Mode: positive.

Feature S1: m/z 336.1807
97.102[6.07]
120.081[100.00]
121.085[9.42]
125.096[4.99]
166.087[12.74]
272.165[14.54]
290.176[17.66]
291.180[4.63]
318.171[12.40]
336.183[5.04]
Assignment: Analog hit: 3-hydroxynonanoyl phenylalanine | CCCCCCC(O)CC(=O)NC(Cc1ccccc1)C(=O)O | [M+H]+ | delta +13.9793 | +O -H2. Ion C18H26NO5+, neutral C18H25NO5. The formula is firmer than the structure. RT = 867 s.
Peak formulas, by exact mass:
  97.102 C7H13+
  120.081 C8H10N+
  125.096 C8H13O+
  166.087 C9H12NO2+
  272.165 C17H22NO2+
  290.176 C17H24NO3+
  318.171 C18H24NO4+
  336.183 C18H26NO5+ (precursor)

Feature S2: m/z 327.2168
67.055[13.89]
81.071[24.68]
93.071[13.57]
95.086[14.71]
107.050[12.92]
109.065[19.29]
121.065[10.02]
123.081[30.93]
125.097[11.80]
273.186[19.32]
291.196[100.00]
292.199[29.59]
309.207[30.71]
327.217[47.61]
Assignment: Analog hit: FA 18:2;O3 | [M+H-H2O]+ | delta +15.9949 | +O. That gives C18H31O5+. Treat the relationship as a lead only. RT = 864 s.
Peak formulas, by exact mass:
  67.055 C5H7+
  81.071 C6H9+
  93.071 C7H9+
  95.086 C7H11+
  107.050 C7H7O+
  109.065 C7H9O+
  121.065 C8H9O+
  123.081 C8H11O+
  125.097 C8H13O+
  273.186 C18H25O2+
  291.196 C18H27O3+
  309.207 C18H29O4+
  327.217 C18H31O5+ (precursor)

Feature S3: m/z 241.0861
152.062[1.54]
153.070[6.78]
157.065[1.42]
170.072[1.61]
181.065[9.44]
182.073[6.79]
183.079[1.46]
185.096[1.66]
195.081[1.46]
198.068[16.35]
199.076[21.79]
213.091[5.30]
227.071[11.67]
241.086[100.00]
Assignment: Composition C15H13O3+; not identified further. RT = 857 s.
Possible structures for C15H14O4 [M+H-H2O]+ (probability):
  Isorhapontigenin, COc1cc(C=Cc2cc(O)cc(O)c2)ccc1O, p=0.29
  Rhapontigenin, COc1ccc(C=Cc2cc(O)cc(O)c2)cc1O, p=0.11
  COC1=CC(=O)CC12CCc1cccc(O)c1C2=O, p=0.07
  COC1=CC(=O)CC2C=Cc3cccc(O)c3C12O, p=0.04
  Plicatol C, COc1cc(O)cc2c1-c1c(O)cccc1C(O)C2, p=0.03
  other, p=0.46
Peak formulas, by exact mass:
  153.070 C12H9+
  157.065 C11H9O+
  181.065 C13H9O+
  182.073 C13H10O+•
  185.096 C13H13O+
  195.081 C14H11O+
  198.068 C13H10O2+•
  199.076 C13H11O2+
  213.091 C14H13O2+
  227.071 C14H11O3+
  241.086 C15H13O3+ (precursor)

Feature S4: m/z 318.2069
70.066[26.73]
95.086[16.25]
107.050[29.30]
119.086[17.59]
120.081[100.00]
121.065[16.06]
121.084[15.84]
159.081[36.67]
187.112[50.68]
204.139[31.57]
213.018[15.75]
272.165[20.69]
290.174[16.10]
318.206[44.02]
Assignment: Composition C19H28NO3+; not identified further. RT = 865 s.
Peak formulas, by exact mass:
  70.066 C4H8N+
  95.086 C7H11+
  107.050 C7H7O+
  119.086 C9H11+
  120.081 C8H10N+
  121.065 C8H9O+
  159.081 C11H11O+
  187.112 C13H15O+
  204.139 C13H18NO+
  272.165 C17H22NO2+
  318.206 C19H28NO3+ (precursor)

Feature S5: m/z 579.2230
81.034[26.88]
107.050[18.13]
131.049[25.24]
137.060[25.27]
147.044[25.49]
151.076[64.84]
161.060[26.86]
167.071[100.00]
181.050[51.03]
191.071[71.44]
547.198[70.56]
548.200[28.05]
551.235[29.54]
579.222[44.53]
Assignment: Composition C32H35O10+; not identified further. RT = 866 s.
Peak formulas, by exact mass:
  81.034 C5H5O+
  107.050 C7H7O+
  131.049 C9H7O+
  137.060 C8H9O2+
  147.044 C9H7O2+
  151.076 C9H11O2+
  161.060 C10H9O2+
  167.071 C9H11O3+
  181.050 C9H9O4+
  191.071 C11H11O3+
  547.198 C31H31O9+
  579.222 C32H35O10+ (precursor)

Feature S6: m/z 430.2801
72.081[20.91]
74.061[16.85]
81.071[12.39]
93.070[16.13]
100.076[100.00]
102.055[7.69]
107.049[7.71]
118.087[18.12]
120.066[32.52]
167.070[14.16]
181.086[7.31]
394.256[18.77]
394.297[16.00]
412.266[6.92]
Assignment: Likely formula C22H39NO7 ([M+H]+, ion C22H40NO7+). RT = 863 s.
Peak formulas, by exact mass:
  72.081 C4H10N+
  74.061 C3H8NO+
  81.071 C6H9+
  93.070 C7H9+
  100.076 C5H10NO+
  102.055 C4H8NO2+
  107.049 C7H7O+
  118.087 C5H12NO2+
  120.066 C4H10NO3+
  167.070 C9H11O3+
  181.086 C10H13O3+

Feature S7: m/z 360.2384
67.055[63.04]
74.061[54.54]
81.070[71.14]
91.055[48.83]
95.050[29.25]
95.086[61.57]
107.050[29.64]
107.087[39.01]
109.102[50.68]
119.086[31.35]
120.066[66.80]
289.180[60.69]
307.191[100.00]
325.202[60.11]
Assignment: Composition C18H34NO6+; not identified further. RT = 856 s.
Peak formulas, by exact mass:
  67.055 C5H7+
  81.070 C6H9+
  91.055 C7H7+
  95.050 C6H7O+
  95.086 C7H11+
  107.050 C7H7O+
  107.087 C8H11+
  109.102 C8H13+
  119.086 C9H11+
  307.191 C18H27O4+
  325.202 C18H29O5+

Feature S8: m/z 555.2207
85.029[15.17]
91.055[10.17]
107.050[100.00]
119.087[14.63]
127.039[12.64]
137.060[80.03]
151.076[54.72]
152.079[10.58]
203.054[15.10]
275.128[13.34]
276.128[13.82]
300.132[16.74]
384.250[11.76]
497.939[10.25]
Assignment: Likely formula C25H40O11 ([M+K]+, ion C25H40KO11+). This ion alone may not settle the call. RT = 853 s.
Peak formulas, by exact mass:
  85.029 C4H5O2+
  91.055 C7H7+
  107.050 C7H7O+
  119.087 C9H11+
  127.039 C6H7O3+
  137.060 C8H9O2+
  151.076 C9H11O2+
  275.128 C16H19O4+
  276.128 C18H21K+•

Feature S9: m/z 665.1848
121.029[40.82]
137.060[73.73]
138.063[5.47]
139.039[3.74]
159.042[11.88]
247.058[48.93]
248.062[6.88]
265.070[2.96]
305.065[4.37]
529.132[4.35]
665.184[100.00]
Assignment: Likely formula C32H34O14 ([M+Na]+, ion C32H34NaO14+). RT = 870 s.
Peak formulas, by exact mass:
  121.029 C7H5O2+
  137.060 C8H9O2+
  139.039 C7H7O3+
  159.042 C8H8NaO2+
  247.058 C11H12NaO5+
  265.070 C11H14NaO6+
  305.065 C13H14NaO7+
  665.184 C32H34NaO14+ (precursor)

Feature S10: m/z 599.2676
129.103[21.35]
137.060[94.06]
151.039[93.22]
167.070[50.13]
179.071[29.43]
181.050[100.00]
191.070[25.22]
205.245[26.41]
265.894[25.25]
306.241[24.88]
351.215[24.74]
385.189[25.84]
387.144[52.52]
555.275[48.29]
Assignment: Unknown. RT = 855 s

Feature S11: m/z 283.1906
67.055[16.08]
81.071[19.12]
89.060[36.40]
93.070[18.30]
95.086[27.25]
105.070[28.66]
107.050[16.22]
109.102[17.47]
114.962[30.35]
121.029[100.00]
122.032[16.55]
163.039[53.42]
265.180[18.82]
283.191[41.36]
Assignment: Likely formula C16H26O4 ([M+H]+, ion C16H27O4+). RT = 868 s.
Peak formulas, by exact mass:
  67.055 C5H7+
  81.071 C6H9+
  93.070 C7H9+
  95.086 C7H11+
  105.070 C8H9+
  107.050 C7H7O+
  109.102 C8H13+
  121.029 C7H5O2+
  265.180 C16H25O3+
  283.191 C16H27O4+ (precursor)

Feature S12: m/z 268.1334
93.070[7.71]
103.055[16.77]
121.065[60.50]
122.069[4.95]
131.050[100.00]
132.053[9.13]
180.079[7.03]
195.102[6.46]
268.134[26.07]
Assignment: Composition C17H18NO2+; not identified further. RT = 867 s.
Peak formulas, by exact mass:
  93.070 C7H9+
  103.055 C8H7+
  121.065 C8H9O+
  131.050 C9H7O+
  268.134 C17H18NO2+ (precursor)

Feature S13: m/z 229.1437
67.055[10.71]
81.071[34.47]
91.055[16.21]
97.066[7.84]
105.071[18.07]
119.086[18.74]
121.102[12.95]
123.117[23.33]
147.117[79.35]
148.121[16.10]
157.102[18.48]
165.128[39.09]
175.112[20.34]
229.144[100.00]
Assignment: C12H20O4, [M+H]+: FA 12:2;O2 or an isomer (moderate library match). Only the carbons, unsaturation and extra oxygens of the chain are known. RT = 873 s.
Peak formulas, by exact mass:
  67.055 C5H7+
  81.071 C6H9+
  91.055 C7H7+
  97.066 C6H9O+
  105.071 C8H9+
  119.086 C9H11+
  121.102 C9H13+
  123.117 C9H15+
  147.117 C11H15+
  157.102 C12H13+
  165.128 C11H17O+
  175.112 C12H15O+
  229.144 C12H21O4+ (precursor)

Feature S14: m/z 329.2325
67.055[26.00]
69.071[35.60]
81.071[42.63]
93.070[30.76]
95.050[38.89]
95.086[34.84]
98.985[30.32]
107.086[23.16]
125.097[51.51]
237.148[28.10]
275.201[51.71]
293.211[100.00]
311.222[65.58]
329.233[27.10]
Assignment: Composition C18H33O5+; not identified further. RT = 860 s.
Peak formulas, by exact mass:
  67.055 C5H7+
  69.071 C5H9+
  81.071 C6H9+
  93.070 C7H9+
  95.050 C6H7O+
  95.086 C7H11+
  107.086 C8H11+
  125.097 C8H13O+
  275.201 C18H27O2+
  293.211 C18H29O3+
  329.233 C18H33O5+ (precursor)

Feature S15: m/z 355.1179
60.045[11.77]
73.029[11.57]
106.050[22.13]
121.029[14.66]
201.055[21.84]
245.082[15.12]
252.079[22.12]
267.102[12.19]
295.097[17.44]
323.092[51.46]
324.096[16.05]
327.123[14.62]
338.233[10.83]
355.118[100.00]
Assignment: Composition C20H19O6+; not identified further. RT = 871 s.
Peak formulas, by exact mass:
  73.029 C3H5O2+
  121.029 C7H5O2+
  201.055 C12H9O3+
  245.082 C14H13O4+
  252.079 C16H12O3+•
  267.102 C17H15O3+
  323.092 C19H15O5+
  327.123 C19H19O5+
  355.118 C20H19O6+ (precursor)

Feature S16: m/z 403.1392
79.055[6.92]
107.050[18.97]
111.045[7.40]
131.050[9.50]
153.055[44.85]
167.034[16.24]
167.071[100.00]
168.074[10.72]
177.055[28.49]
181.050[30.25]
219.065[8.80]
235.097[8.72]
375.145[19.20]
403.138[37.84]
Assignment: Composition C21H23O8+; not identified further. RT = 864 s.
Peak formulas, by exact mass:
  79.055 C6H7+
  107.050 C7H7O+
  111.045 C6H7O2+
  131.050 C9H7O+
  153.055 C8H9O3+
  167.034 C8H7O4+
  167.071 C9H11O3+
  177.055 C10H9O3+
  181.050 C9H9O4+
  219.065 C12H11O4+
  235.097 C13H15O4+
  375.145 C20H23O7+
  403.138 C21H23O8+ (precursor)

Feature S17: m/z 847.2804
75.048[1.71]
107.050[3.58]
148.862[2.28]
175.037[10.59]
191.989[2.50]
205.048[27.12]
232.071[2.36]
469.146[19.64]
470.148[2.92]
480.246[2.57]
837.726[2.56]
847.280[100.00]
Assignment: Not annotated. RT = 866 s

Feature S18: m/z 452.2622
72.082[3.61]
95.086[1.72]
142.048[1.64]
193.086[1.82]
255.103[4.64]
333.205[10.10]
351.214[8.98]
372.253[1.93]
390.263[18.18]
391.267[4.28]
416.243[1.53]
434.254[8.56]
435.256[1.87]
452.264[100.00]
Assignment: Likely formula C22H39NO7 ([M+Na]+, ion C22H39NNaO7+). RT = 856 s.
Peak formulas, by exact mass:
  72.082 C4H10N+
  95.086 C7H11+
  142.048 C4H9NNaO3+
  193.086 C11H13O3+
  333.205 C18H30NaO4+
  372.253 C21H35NNaO3+
  390.263 C21H37NNaO4+
  452.264 C22H39NNaO7+ (precursor)

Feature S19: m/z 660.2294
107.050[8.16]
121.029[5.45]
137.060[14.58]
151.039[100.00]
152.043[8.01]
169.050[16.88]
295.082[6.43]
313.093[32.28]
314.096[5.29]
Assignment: Likely formula C32H34O14 ([M+NH4]+, ion C32H38NO14+). RT = 873 s.
Peak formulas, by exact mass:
  107.050 C7H7O+
  121.029 C7H5O2+
  137.060 C8H9O2+
  151.039 C8H7O3+
  169.050 C8H9O4+
  295.082 C14H15O7+
  313.093 C14H17O8+

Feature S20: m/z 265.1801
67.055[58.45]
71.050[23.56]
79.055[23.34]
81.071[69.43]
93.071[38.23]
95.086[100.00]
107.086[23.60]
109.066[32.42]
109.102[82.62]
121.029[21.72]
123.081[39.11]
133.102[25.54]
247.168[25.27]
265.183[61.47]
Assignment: Level 3: related to the [M+H]+ ion of b-Caryophyllene oxide, C=C1CCC2OC2(C)CCC2C1CC2(C)C, with +CO2 (+43.9898 Da). That gives C16H24O3 ([M+H]+). Suggests a carboxyl group added. The formula is firmer than the structure. RT = 871 s.
Peak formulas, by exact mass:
  67.055 C5H7+
  71.050 C4H7O+
  79.055 C6H7+
  81.071 C6H9+
  93.071 C7H9+
  95.086 C7H11+
  107.086 C8H11+
  109.066 C7H9O+
  109.102 C8H13+
  121.029 C7H5O2+
  123.081 C8H11O+
  133.102 C10H13+
  265.183 C16H25O3+ (precursor)

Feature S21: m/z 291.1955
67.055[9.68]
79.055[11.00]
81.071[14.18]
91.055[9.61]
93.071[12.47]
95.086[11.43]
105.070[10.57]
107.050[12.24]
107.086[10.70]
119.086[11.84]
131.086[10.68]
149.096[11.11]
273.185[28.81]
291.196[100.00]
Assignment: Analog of 8-[3-oxo-2-[(E)-pent-2-enyl]cyclopenten-1-yl]octanoic acid (CCC=CCC1=C(CCCCCCCC(=O)O)CCC1=O); mass difference -2.0157, -H2. Formula C18H26O3, [M+H]+. The formula is firmer than the structure. RT = 854 s.
Peak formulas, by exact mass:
  79.055 C6H7+
  81.071 C6H9+
  91.055 C7H7+
  93.071 C7H9+
  95.086 C7H11+
  105.070 C8H9+
  107.050 C7H7O+
  107.086 C8H11+
  119.086 C9H11+
  131.086 C10H11+
  149.096 C10H13O+
  273.185 C18H25O2+
  291.196 C18H27O3+ (precursor)

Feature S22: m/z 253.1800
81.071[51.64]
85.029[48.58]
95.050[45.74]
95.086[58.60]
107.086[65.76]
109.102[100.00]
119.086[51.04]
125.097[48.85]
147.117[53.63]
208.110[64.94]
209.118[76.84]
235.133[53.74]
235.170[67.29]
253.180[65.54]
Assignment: Composition C15H25O3+; not identified further. RT = 867 s.
Peak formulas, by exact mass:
  81.071 C6H9+
  85.029 C4H5O2+
  95.050 C6H7O+
  95.086 C7H11+
  107.086 C8H11+
  109.102 C8H13+
  119.086 C9H11+
  125.097 C8H13O+
  147.117 C11H15+
  209.118 C12H17O3+
  235.170 C15H23O2+
  253.180 C15H25O3+ (precursor)

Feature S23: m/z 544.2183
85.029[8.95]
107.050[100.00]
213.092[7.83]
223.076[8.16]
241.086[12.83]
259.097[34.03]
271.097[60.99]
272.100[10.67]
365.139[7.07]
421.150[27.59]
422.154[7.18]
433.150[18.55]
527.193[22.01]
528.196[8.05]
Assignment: Likely formula C28H30O10 ([M+NH4]+, ion C28H34NO10+). RT = 860 s.
Peak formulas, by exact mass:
  85.029 C4H5O2+
  107.050 C7H7O+
  213.092 C14H13O2+
  223.076 C15H11O2+
  241.086 C15H13O3+
  259.097 C15H15O4+
  271.097 C16H15O4+
  365.139 C22H21O5+
  421.150 C21H25O9+
  433.150 C22H25O9+
  527.193 C28H31O10+

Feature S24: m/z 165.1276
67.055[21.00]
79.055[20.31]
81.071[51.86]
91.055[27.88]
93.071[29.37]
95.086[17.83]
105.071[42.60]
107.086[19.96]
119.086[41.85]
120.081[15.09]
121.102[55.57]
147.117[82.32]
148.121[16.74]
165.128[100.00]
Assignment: Level 4: C11H17O+. RT = 871 s.
Peak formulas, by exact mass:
  67.055 C5H7+
  79.055 C6H7+
  81.071 C6H9+
  91.055 C7H7+
  93.071 C7H9+
  95.086 C7H11+
  105.071 C8H9+
  107.086 C8H11+
  119.086 C9H11+
  121.102 C9H13+
  147.117 C11H15+
  165.128 C11H17O+ (precursor)

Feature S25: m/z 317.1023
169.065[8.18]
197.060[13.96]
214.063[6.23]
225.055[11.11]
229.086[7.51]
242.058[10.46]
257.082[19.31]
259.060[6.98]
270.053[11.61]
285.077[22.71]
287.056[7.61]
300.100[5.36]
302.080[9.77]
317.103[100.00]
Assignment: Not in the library, but it fragments like 3,4,6-trimethoxyphenanthrene-2,7-diol (COc1cc2c(ccc3cc(O)c(OC)c(OC)c32)cc1O) offset by +15.9949 = +O. Likely C17H16O6, observed as [M+H]+. Reads as an extra oxygen (hydroxylated or oxidized form). The formula is firmer than the structure. RT = 874 s.
Peak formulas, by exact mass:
  169.065 C12H9O+
  197.060 C13H9O2+
  214.063 C13H10O3+•
  225.055 C14H9O3+
  229.086 C14H13O3+
  242.058 C14H10O4+•
  257.082 C15H13O4+
  259.060 C14H11O5+
  270.053 C15H10O5+•
  285.077 C16H13O5+
  287.056 C15H11O6+
  302.080 C16H14O6+•
  317.103 C17H17O6+ (precursor)

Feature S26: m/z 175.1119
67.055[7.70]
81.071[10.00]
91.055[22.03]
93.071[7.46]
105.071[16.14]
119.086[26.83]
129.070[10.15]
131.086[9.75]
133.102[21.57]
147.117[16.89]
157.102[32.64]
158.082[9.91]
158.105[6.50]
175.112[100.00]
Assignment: Composition C12H15O+; not identified further. May be an in-source fragment. RT = 874 s.
Peak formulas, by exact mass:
  67.055 C5H7+
  81.071 C6H9+
  91.055 C7H7+
  93.071 C7H9+
  105.071 C8H9+
  119.086 C9H11+
  129.070 C10H9+
  131.086 C10H11+
  133.102 C10H13+
  147.117 C11H15+
  157.102 C12H13+
  175.112 C12H15O+ (precursor)

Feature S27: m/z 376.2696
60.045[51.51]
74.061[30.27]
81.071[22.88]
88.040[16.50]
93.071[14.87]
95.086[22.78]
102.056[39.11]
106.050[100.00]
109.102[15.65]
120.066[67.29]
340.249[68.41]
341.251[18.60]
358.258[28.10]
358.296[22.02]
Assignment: Likely formula C19H37NO6 ([M+H]+, ion C19H38NO6+). RT = 854 s.
Peak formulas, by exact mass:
  60.045 C2H6NO+
  74.061 C3H8NO+
  81.071 C6H9+
  88.040 C3H6NO2+
  93.071 C7H9+
  95.086 C7H11+
  102.056 C4H8NO2+
  106.050 C3H8NO3+
  109.102 C8H13+
  120.066 C4H10NO3+
  340.249 C19H34NO4+

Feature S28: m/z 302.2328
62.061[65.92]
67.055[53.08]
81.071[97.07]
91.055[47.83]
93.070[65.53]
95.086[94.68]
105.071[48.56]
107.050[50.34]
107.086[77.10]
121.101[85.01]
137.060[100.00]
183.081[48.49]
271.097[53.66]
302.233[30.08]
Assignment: Composition C16H32NO4+; not identified further. RT = 860 s.
Peak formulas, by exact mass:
  62.061 C2H8NO+
  67.055 C5H7+
  81.071 C6H9+
  91.055 C7H7+
  93.070 C7H9+
  95.086 C7H11+
  105.071 C8H9+
  107.050 C7H7O+
  107.086 C8H11+
  121.101 C9H13+
  137.060 C8H9O2+
  302.233 C16H32NO4+ (precursor)

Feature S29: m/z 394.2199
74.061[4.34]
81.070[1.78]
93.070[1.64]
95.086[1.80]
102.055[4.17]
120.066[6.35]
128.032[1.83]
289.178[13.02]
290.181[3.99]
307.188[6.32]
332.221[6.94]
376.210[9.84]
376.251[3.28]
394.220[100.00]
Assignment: Likely formula C19H33NO6 ([M+Na]+, ion C19H33NNaO6+). RT = 861 s.
Peak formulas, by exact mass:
  74.061 C3H8NO+
  81.070 C6H9+
  93.070 C7H9+
  95.086 C7H11+
  102.055 C4H8NO2+
  120.066 C4H10NO3+
  128.032 C3H7NNaO3+
  289.178 C16H26NaO3+
  307.188 C16H28NaO4+
  332.221 C18H31NNaO3+
  394.220 C19H33NNaO6+ (precursor)

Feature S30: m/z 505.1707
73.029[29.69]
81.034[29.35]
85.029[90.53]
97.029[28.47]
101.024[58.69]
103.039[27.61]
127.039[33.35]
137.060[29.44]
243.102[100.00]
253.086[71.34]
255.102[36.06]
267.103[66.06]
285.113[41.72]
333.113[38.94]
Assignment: Composition C25H29O11+; not identified further. Likely class: Stilbenes. RT = 859 s.
Peak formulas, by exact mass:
  73.029 C3H5O2+
  81.034 C5H5O+
  85.029 C4H5O2+
  97.029 C5H5O2+
  101.024 C4H5O3+
  103.039 C4H7O3+
  127.039 C6H7O3+
  137.060 C8H9O2+
  243.102 C15H15O3+
  253.086 C16H13O3+
  255.102 C16H15O3+
  267.103 C17H15O3+
  285.113 C17H17O4+

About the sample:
Organism or sample type: Cyrtopodium glutiniferum
Instrument: Q Exactive Plus
Preparation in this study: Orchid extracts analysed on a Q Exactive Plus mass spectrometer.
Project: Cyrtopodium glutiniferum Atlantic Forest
